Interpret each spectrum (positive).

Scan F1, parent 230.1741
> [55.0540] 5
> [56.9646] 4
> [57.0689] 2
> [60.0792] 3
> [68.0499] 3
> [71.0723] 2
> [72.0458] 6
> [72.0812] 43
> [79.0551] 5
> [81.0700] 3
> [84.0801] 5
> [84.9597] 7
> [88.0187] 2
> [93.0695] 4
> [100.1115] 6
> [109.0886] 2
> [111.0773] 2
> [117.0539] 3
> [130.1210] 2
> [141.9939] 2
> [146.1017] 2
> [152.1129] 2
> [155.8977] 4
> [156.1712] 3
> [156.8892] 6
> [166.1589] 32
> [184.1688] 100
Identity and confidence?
C12H24NO3+; most likely C12H23NO3 as [M+H]+. No structure assigned.

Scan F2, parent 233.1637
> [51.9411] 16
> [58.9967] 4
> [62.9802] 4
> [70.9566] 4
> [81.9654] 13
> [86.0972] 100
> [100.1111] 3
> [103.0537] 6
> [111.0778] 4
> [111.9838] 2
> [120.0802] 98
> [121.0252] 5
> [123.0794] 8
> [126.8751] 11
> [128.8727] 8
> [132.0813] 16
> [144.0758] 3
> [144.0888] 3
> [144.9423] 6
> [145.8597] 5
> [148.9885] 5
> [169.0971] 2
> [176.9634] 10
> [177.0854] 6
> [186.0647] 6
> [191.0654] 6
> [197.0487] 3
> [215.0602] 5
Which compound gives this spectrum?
C14H21N2O+; most likely C14H20N2O as [M+H]+. No structure assigned. Likely class: Carboxylic acids and derivatives.

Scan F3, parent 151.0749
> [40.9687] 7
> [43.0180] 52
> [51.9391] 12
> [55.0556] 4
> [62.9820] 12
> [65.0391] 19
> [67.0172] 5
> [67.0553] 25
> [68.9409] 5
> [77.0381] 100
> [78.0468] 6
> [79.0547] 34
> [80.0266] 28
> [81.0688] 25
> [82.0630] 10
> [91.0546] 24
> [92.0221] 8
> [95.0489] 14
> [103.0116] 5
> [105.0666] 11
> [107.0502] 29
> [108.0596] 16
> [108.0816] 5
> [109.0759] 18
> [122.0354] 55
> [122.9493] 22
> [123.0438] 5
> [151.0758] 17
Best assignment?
Composition C9H11O2+; not identified further.

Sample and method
Organism: Homo sapiens
Mass spectrometer: 6545 Q-TOF LC/MS
Title: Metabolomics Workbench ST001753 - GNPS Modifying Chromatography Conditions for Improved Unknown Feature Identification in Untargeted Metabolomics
Keywords: GNPS
Repository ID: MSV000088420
